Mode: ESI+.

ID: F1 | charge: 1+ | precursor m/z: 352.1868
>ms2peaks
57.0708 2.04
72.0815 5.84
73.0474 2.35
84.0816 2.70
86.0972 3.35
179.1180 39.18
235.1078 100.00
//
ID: No confident match or formula. Elutes at 11.2 min.

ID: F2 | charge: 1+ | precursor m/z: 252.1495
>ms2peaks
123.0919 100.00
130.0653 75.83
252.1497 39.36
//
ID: Ion C16H18N3+, likely [M+H]+ of C16H17N3; structure open. Class: Indoles and derivatives. Estimated probability 0.99. Elutes at 11.4 min.
Peaks:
- 252.1497 = precursor
- 130.0653 = C9H8N+
- 123.0919 = C7H11N2+

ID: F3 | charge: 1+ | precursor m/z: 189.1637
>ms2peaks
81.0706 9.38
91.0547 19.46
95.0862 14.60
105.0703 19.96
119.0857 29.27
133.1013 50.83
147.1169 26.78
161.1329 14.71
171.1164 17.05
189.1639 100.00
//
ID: Composition C14H21+; not identified further. Estimated probability 1.00. Elutes at 11.4 min.
Ranked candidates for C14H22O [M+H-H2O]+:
- C=C(C)C1CCC2(C)CCC(O)C=C2C1: 0.07
- CC1(O)CCC2C=CCC3C(C21)C3(C)C (in silico): 0.03
- CC1=CC2(C=CC(C)O2)C(C(C)C)CC1: 0.03
- other: 0.87
Peaks:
- 189.1639 = precursor
- 161.1329 = C12H17+
- 147.1169 = C11H15+
- 133.1013 = C10H13+
- 119.0857 = C9H11+
- 105.0703 = C8H9+
- 95.0862 = C7H11+
- 91.0547 = C7H7+
- 81.0706 = C6H9+

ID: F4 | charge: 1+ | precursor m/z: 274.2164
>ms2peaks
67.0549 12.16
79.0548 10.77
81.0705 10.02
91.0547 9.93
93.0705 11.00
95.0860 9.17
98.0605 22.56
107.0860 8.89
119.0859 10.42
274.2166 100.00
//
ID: Composition C18H28NO+; not identified further. Estimated probability 0.91. Elutes at 11.7 min.
Peaks:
- 274.2166 = precursor
- 119.0859 = C9H11+
- 107.0860 = C8H11+
- 98.0605 = C5H8NO+
- 95.0860 = C7H11+
- 93.0705 = C7H9+
- 91.0547 = C7H7+
- 81.0705 = C6H9+
- 79.0548 = C6H7+
- 67.0549 = C5H7+

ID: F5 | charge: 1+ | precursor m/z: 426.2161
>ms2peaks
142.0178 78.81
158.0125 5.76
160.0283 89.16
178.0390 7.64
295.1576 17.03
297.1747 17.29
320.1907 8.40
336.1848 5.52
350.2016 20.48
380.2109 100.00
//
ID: No confident match or formula. Elutes at 11.8 min.

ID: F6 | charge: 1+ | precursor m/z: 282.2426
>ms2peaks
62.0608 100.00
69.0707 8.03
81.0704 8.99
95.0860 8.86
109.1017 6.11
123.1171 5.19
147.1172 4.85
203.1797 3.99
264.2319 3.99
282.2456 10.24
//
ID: N-acylethanolamine; NAE 15:2; C17H31NO2; [M+H]+. The chain is known only by its carbons and double bonds. Elutes at 11.4 min.
Peaks:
- 282.2456 = precursor
- 147.1172 = C11H15+
- 123.1171 = C9H15+
- 109.1017 = C8H13+
- 95.0860 = C7H11+
- 81.0704 = C6H9+
- 69.0707 = C5H9+
- 62.0608 = C2H8NO+

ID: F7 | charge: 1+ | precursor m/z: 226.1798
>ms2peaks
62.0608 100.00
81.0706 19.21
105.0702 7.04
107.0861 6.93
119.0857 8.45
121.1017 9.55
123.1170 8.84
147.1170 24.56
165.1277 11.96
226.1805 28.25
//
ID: Composition C13H24NO2+; not identified further. Class: Organonitrogen compounds. Estimated probability 1.00. Elutes at 11.5 min.
Peaks:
- 226.1805 = precursor
- 165.1277 = C11H17O+
- 147.1170 = C11H15+
- 123.1170 = C9H15+
- 121.1017 = C9H13+
- 119.0857 = C9H11+
- 107.0861 = C8H11+
- 105.0702 = C8H9+
- 81.0706 = C6H9+
- 62.0608 = C2H8NO+

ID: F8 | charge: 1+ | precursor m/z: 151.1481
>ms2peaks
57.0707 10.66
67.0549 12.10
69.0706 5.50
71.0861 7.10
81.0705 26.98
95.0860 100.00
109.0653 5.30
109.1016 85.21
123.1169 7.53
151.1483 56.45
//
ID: Composition C11H19+; not identified further. Estimated probability 1.00. Elutes at 11.2 min.
Peaks:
- 151.1483 = precursor
- 123.1169 = C9H15+
- 109.1016 = C8H13+
- 95.0860 = C7H11+
- 81.0705 = C6H9+
- 71.0861 = C5H11+
- 69.0706 = C5H9+
- 67.0549 = C5H7+
- 57.0707 = C4H9+

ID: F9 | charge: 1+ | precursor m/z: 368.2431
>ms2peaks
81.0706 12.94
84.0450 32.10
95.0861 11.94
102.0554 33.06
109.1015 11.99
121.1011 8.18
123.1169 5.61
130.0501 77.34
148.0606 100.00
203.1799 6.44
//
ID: Ion C20H34NO5+, likely [M+H]+ of C20H33NO5; structure open. Class: Carboxylic acids and derivatives. Estimated probability 0.95. Elutes at 11.5 min.
Peaks:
- 203.1799 = C15H23+
- 148.0606 = C5H10NO4+
- 130.0501 = C5H8NO3+
- 123.1169 = C9H15+
- 121.1011 = C9H13+
- 109.1015 = C8H13+
- 102.0554 = C4H8NO2+
- 95.0861 = C7H11+
- 84.0450 = C4H6NO+
- 81.0706 = C6H9+

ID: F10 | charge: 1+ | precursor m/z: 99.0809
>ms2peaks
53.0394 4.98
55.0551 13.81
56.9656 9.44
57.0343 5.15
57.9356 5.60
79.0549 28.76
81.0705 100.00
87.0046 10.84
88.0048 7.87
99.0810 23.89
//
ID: Composition C6H11O+; not identified further. Possibly formed in the source. Estimated probability 0.99. Elutes at 11.3 min.
Peaks:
- 99.0810 = precursor
- 81.0705 = C6H9+
- 57.0343 = C3H5O+
- 55.0551 = C4H7+
- 53.0394 = C4H5+

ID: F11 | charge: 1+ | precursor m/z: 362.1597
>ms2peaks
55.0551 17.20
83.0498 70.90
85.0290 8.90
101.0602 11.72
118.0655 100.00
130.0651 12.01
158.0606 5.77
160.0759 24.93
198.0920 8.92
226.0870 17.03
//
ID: Ion C19H24NO6+, likely [M+H]+ of C19H23NO6; structure open. Class: Nucleoside and nucleotide analogues. Estimated probability 0.98. Elutes at 11.2 min.
Ranked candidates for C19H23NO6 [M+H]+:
- CC=C(C)C(=O)OCC1OC(n2ccc3ccccc32)C(O)C(O)C1O: 0.52
- other: 0.48
Peaks:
- 226.0870 = C14H12NO2+
- 198.0920 = C13H12NO+
- 160.0759 = C10H10NO+
- 158.0606 = C10H8NO+
- 130.0651 = C9H8N+
- 118.0655 = C8H8N+
- 101.0602 = C5H9O2+
- 85.0290 = C4H5O2+
- 83.0498 = C5H7O+
- 55.0551 = C4H7+

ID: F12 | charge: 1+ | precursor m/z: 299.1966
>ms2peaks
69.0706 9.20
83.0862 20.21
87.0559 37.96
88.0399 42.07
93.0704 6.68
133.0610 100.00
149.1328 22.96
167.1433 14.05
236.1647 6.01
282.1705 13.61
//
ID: Ion C15H27N2O4+, likely [M+H]+ of C15H26N2O4; structure open. Class: Carboxylic acids and derivatives. Estimated probability 0.85. Elutes at 11.5 min.
Peaks:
- 282.1705 = C15H24NO4+
- 236.1647 = C14H22NO2+
- 167.1433 = C11H19O+
- 149.1328 = C11H17+
- 133.0610 = C4H9N2O3+
- 93.0704 = C7H9+
- 88.0399 = C3H6NO2+
- 87.0559 = C3H7N2O+
- 83.0862 = C6H11+
- 69.0706 = C5H9+

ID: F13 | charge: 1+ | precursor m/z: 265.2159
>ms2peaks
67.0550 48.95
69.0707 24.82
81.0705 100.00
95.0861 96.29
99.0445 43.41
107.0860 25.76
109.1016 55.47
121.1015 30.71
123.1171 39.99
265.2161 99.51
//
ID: Composition C17H29O2+; not identified further. Class: Fatty Acyls. Estimated probability 1.00. Elutes at 11.5 min.
Peaks:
- 265.2161 = precursor
- 123.1171 = C9H15+
- 121.1015 = C9H13+
- 109.1016 = C8H13+
- 107.0860 = C8H11+
- 99.0445 = C5H7O2+
- 95.0861 = C7H11+
- 81.0705 = C6H9+
- 69.0707 = C5H9+
- 67.0550 = C5H7+

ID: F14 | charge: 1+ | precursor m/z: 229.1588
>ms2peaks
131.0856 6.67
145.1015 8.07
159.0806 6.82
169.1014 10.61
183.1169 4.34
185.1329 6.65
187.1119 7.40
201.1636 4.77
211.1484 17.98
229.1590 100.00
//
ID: Composition C16H21O+; not identified further. Estimated probability 1.00. Elutes at 11.8 min.
Peaks:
- 229.1590 = precursor
- 211.1484 = C16H19+
- 187.1119 = C13H15O+
- 185.1329 = C14H17+
- 183.1169 = C14H15+
- 169.1014 = C13H13+
- 159.0806 = C11H11O+
- 145.1015 = C11H13+
- 131.0856 = C10H11+

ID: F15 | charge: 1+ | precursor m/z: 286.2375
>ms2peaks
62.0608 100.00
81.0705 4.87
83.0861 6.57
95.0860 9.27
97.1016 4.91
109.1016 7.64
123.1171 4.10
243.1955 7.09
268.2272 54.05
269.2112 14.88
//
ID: Ion C16H32NO3+, likely [M+H]+ of C16H31NO3; structure open. Class: Organonitrogen compounds. Estimated probability 0.98. Elutes at 11.6 min.
Peaks:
- 243.1955 = C14H27O3+
- 123.1171 = C9H15+
- 109.1016 = C8H13+
- 97.1016 = C7H13+
- 95.0860 = C7H11+
- 83.0861 = C6H11+
- 81.0705 = C6H9+
- 62.0608 = C2H8NO+

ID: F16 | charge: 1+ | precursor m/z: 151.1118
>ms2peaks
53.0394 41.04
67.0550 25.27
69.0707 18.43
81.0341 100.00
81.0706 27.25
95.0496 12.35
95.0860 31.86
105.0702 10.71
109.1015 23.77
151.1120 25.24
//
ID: Composition C10H15O+; not identified further. Estimated probability 1.00. Elutes at 11.2 min.
Peaks:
- 151.1120 = precursor
- 109.1015 = C8H13+
- 105.0702 = C8H9+
- 95.0860 = C7H11+
- 95.0496 = C6H7O+
- 81.0706 = C6H9+
- 81.0341 = C5H5O+
- 69.0707 = C5H9+
- 67.0550 = C5H7+
- 53.0394 = C4H5+

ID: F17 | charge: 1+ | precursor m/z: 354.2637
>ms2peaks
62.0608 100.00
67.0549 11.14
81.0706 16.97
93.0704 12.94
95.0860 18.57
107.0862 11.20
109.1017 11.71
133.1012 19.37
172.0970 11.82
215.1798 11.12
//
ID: Composition C20H36NO4+; not identified further. Estimated probability 1.00. Elutes at 11.2 min.
Peaks:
- 172.0970 = C8H14NO3+
- 133.1012 = C10H13+
- 109.1017 = C8H13+
- 107.0862 = C8H11+
- 95.0860 = C7H11+
- 93.0704 = C7H9+
- 81.0706 = C6H9+
- 67.0549 = C5H7+
- 62.0608 = C2H8NO+

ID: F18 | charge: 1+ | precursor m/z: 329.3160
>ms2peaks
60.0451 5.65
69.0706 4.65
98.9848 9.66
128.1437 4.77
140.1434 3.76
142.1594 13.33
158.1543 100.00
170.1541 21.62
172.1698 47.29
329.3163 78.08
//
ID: Composition C19H41N2O2+; not identified further. Estimated probability 0.99. Elutes at 11.2 min.
Peaks:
- 329.3163 = precursor
- 172.1698 = C10H22NO+
- 170.1541 = C10H20NO+
- 158.1543 = C9H20NO+
- 142.1594 = C9H20N+
- 128.1437 = C8H18N+
- 69.0706 = C5H9+
- 60.0451 = C2H6NO+

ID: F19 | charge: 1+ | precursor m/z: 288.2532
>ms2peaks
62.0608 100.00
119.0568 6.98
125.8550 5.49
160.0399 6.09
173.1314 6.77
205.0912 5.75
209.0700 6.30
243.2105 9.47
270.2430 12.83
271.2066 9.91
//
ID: Ion C16H34NO3+, likely [M+H]+ of C16H33NO3; structure open. Estimated probability 0.93. Elutes at 11.5 min.
Ranked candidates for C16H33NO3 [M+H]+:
- 3-hydroxy-N-(2-hydroxyethyl)tetradecanamide, CCCCCCCCCCCC(O)CC(=O)NCCO (in silico): 0.20
- other: 0.80
Peaks:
- 270.2430 = C16H32NO2+
- 62.0608 = C2H8NO+

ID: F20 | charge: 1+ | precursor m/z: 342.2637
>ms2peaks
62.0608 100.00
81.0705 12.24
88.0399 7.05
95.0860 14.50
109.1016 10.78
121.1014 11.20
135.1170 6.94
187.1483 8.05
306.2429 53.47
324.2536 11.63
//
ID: Composition C19H36NO4+; not identified further. Estimated probability 0.99. Elutes at 11.8 min.
Peaks:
- 187.1483 = C14H19+
- 135.1170 = C10H15+
- 121.1014 = C9H13+
- 109.1016 = C8H13+
- 95.0860 = C7H11+
- 88.0399 = C3H6NO2+
- 81.0705 = C6H9+
- 62.0608 = C2H8NO+

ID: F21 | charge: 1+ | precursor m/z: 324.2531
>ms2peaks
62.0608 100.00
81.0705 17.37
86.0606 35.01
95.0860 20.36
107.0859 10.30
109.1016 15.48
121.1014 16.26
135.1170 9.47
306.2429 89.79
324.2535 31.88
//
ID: Composition C19H34NO3+; not identified further. Estimated probability 0.99. Elutes at 11.8 min.
Peaks:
- 324.2535 = precursor
- 135.1170 = C10H15+
- 121.1014 = C9H13+
- 109.1016 = C8H13+
- 107.0859 = C8H11+
- 95.0860 = C7H11+
- 86.0606 = C4H8NO+
- 81.0705 = C6H9+
- 62.0608 = C2H8NO+

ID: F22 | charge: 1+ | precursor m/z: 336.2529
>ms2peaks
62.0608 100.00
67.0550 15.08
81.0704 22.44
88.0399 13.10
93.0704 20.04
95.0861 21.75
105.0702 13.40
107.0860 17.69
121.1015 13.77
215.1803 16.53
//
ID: Composition C20H34NO3+; not identified further. Estimated probability 1.00. Elutes at 11.4 min.
Peaks:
- 215.1803 = C16H23+
- 121.1015 = C9H13+
- 107.0860 = C8H11+
- 105.0702 = C8H9+
- 95.0861 = C7H11+
- 93.0704 = C7H9+
- 88.0399 = C3H6NO2+
- 81.0704 = C6H9+
- 67.0550 = C5H7+
- 62.0608 = C2H8NO+

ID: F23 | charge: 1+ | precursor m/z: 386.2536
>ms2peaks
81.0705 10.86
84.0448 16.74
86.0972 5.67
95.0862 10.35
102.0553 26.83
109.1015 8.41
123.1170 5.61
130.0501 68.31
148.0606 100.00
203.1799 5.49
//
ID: Ion C20H36NO6+, likely [M+H]+ of C20H35NO6; structure open. Class: Carboxylic acids and derivatives. Estimated probability 0.93. Elutes at 11.5 min.
Peaks:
- 203.1799 = C15H23+
- 148.0606 = C5H10NO4+
- 130.0501 = C5H8NO3+
- 123.1170 = C9H15+
- 109.1015 = C8H13+
- 102.0553 = C4H8NO2+
- 95.0862 = C7H11+
- 86.0972 = C5H12N+
- 84.0448 = C4H6NO+
- 81.0705 = C6H9+

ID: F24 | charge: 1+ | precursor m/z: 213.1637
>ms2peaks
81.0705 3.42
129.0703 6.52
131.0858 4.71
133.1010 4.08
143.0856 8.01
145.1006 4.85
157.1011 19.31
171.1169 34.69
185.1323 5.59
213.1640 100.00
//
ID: Composition C16H21+; not identified further. Estimated probability 1.00. Elutes at 11.4 min.
Peaks:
- 213.1640 = precursor
- 185.1323 = C14H17+
- 171.1169 = C13H15+
- 157.1011 = C12H13+
- 143.0856 = C11H11+
- 133.1010 = C10H13+
- 131.0858 = C10H11+
- 129.0703 = C10H9+
- 81.0705 = C6H9+

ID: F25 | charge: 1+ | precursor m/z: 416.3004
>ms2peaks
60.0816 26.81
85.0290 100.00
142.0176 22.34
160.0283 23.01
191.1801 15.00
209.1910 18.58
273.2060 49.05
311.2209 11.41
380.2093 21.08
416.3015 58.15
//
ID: Level 3: CAR 15:1;O2 | C22H41NO6 | [M+H]+. Elutes at 11.8 min.
Peaks:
- 416.3015 = precursor
- 209.1910 = C14H25O+
- 191.1801 = C14H23+
- 85.0290 = C4H5O2+
- 60.0816 = C3H10N+

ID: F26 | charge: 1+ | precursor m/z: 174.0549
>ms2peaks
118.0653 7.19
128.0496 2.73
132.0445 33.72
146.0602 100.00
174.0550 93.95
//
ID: Composition C10H8NO2+; not identified further. Class: Indoles and derivatives. Estimated probability 1.00. Elutes at 11.4 min.
Peaks:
- 174.0550 = precursor
- 146.0602 = C9H8NO+
- 132.0445 = C8H6NO+
- 118.0653 = C8H8N+

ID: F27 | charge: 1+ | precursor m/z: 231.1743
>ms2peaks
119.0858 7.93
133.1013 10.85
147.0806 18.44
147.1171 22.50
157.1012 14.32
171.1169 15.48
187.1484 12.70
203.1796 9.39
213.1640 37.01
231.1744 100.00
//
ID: Composition C16H23O+; not identified further. Estimated probability 1.00. Elutes at 11.4 min.
Peaks:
- 231.1744 = precursor
- 213.1640 = C16H21+
- 203.1796 = C15H23+
- 187.1484 = C14H19+
- 171.1169 = C13H15+
- 157.1012 = C12H13+
- 147.1171 = C11H15+
- 147.0806 = C10H11O+
- 133.1013 = C10H13+
- 119.0858 = C9H11+

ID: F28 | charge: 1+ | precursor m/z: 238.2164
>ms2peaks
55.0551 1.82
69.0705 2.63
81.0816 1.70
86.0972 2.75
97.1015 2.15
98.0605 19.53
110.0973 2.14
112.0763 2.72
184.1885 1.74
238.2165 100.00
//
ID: Composition C15H28NO+; not identified further. Estimated probability 0.96. Elutes at 11.6 min.
Peaks:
- 238.2165 = precursor
- 112.0763 = C6H10NO+
- 110.0973 = C7H12N+
- 98.0605 = C5H8NO+
- 97.1015 = C7H13+
- 86.0972 = C5H12N+
- 69.0705 = C5H9+
- 55.0551 = C4H7+

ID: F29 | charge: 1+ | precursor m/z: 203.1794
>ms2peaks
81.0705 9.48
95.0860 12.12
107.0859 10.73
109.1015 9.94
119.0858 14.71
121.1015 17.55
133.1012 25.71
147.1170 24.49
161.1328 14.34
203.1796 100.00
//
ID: Composition C15H23+; not identified further. Estimated probability 1.00. Elutes at 11.5 min.
Peaks:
- 203.1796 = precursor
- 161.1328 = C12H17+
- 147.1170 = C11H15+
- 133.1012 = C10H13+
- 121.1015 = C9H13+
- 119.0858 = C9H11+
- 109.1015 = C8H13+
- 107.0859 = C8H11+
- 95.0860 = C7H11+
- 81.0705 = C6H9+

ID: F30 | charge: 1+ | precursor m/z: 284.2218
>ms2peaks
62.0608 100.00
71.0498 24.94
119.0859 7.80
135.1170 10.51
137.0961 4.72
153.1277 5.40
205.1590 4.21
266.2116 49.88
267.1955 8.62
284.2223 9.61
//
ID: Composition C16H30NO3+; not identified further. Estimated probability 0.99. Elutes at 11.2 min.
Peaks:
- 284.2223 = precursor
- 266.2116 = C16H28NO2+
- 205.1590 = C14H21O+
- 153.1277 = C10H17O+
- 137.0961 = C9H13O+
- 135.1170 = C10H15+
- 119.0859 = C9H11+
- 71.0498 = C4H7O+
- 62.0608 = C2H8NO+

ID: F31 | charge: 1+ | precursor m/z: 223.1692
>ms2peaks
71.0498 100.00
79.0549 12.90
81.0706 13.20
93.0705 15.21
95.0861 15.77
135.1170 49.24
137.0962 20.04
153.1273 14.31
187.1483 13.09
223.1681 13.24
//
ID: Composition C14H23O2+; not identified further. Estimated probability 0.99. Elutes at 11.2 min.
Peaks:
- 223.1681 = precursor
- 187.1483 = C14H19+
- 153.1273 = C10H17O+
- 137.0962 = C9H13O+
- 135.1170 = C10H15+
- 95.0861 = C7H11+
- 93.0705 = C7H9+
- 81.0706 = C6H9+
- 79.0549 = C6H7+
- 71.0498 = C4H7O+

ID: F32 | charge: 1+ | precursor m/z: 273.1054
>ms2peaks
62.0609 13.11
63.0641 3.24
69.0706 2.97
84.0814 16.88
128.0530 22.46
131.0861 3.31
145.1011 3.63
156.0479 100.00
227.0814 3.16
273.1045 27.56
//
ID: Composition C15H17N2OS+; not identified further. Estimated probability 0.97. Elutes at 11.5 min.
Peaks:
- 273.1045 = precursor
- 156.0479 = C7H10NOS+
- 128.0530 = C6H10NS+
- 84.0814 = C5H10N+
- 62.0609 = C2H8NO+

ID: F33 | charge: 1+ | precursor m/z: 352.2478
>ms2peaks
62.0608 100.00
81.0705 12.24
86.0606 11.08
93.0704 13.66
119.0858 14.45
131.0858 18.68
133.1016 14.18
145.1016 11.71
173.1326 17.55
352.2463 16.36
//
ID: Composition C20H34NO4+; not identified further. Estimated probability 1.00. Elutes at 11.4 min.
Peaks:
- 352.2463 = precursor
- 173.1326 = C13H17+
- 145.1016 = C11H13+
- 133.1016 = C10H13+
- 131.0858 = C10H11+
- 119.0858 = C9H11+
- 93.0704 = C7H9+
- 86.0606 = C4H8NO+
- 81.0705 = C6H9+
- 62.0608 = C2H8NO+

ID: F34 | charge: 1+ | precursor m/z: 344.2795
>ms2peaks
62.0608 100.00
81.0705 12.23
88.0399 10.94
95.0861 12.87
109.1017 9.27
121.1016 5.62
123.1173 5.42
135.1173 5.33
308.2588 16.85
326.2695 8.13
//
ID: Composition C19H38NO4+; not identified further. Estimated probability 1.00. Elutes at 11.5 min.
Peaks:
- 326.2695 = C19H36NO3+
- 308.2588 = C19H34NO2+
- 135.1173 = C10H15+
- 123.1173 = C9H15+
- 121.1016 = C9H13+
- 109.1017 = C8H13+
- 95.0861 = C7H11+
- 88.0399 = C3H6NO2+
- 81.0705 = C6H9+
- 62.0608 = C2H8NO+

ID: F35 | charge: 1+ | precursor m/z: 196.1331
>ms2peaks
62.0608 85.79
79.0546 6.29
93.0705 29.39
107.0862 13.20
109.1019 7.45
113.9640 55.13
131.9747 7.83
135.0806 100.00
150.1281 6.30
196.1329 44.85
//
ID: Composition C11H18NO2+; not identified further. Estimated probability 0.99. Elutes at 11.4 min.
Peaks:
- 196.1329 = precursor
- 150.1281 = C10H16N+
- 135.0806 = C9H11O+
- 109.1019 = C8H13+
- 107.0862 = C8H11+
- 93.0705 = C7H9+
- 79.0546 = C6H7+
- 62.0608 = C2H8NO+

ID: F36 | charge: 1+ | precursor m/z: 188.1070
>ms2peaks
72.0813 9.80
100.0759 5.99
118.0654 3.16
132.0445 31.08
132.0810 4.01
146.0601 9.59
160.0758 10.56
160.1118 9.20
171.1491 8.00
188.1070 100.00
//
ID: Composition C12H14NO+; not identified further. Estimated probability 1.00. Elutes at 11.7 min.
Ranked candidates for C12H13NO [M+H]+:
- 3-(2-methylprop-2-enyl)-1,3-dihydroindol-2-one, C=C(C)CC1C(=O)Nc2ccccc21: 0.47
- 2',2'-dimethylspiro[1H-indole-3,1'-cyclopropane]-2-one, CC1(C)CC12C(=O)Nc1ccccc12: 0.05
- other: 0.48
Peaks:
- 188.1070 = precursor
- 160.1118 = C11H14N+
- 160.0758 = C10H10NO+
- 146.0601 = C9H8NO+
- 132.0810 = C9H10N+
- 132.0445 = C8H6NO+
- 118.0654 = C8H8N+
- 100.0759 = C5H10NO+
- 72.0813 = C4H10N+

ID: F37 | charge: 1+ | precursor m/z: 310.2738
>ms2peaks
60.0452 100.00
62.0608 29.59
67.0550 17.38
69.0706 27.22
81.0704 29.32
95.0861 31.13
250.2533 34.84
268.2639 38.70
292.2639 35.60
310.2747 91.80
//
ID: Composition C19H36NO2+; not identified further. Estimated probability 1.00. Elutes at 11.7 min.
Peaks:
- 310.2747 = precursor
- 292.2639 = C19H34NO+
- 268.2639 = C17H34NO+
- 250.2533 = C17H32N+
- 95.0861 = C7H11+
- 81.0704 = C6H9+
- 69.0706 = C5H9+
- 67.0550 = C5H7+
- 62.0608 = C2H8NO+
- 60.0452 = C2H6NO+

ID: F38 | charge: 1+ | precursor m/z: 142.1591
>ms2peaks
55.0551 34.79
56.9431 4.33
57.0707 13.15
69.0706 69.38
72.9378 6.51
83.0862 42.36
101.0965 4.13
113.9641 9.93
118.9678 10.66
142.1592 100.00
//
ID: Composition C9H20N+; not identified further. Estimated probability 1.00. Elutes at 11.2 min.
Peaks:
- 142.1592 = precursor
- 83.0862 = C6H11+
- 69.0706 = C5H9+
- 57.0707 = C4H9+
- 55.0551 = C4H7+

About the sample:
Organism: Caenorhabditis elegans
MS platform: Q Exactive HF
Preparation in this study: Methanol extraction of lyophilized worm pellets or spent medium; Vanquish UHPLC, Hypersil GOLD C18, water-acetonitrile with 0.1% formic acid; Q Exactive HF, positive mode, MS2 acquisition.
Material: spent medium (exo-metabolome)
Genotype: glo-1 null mutant
Method: MS2 acquisition: top5
Study: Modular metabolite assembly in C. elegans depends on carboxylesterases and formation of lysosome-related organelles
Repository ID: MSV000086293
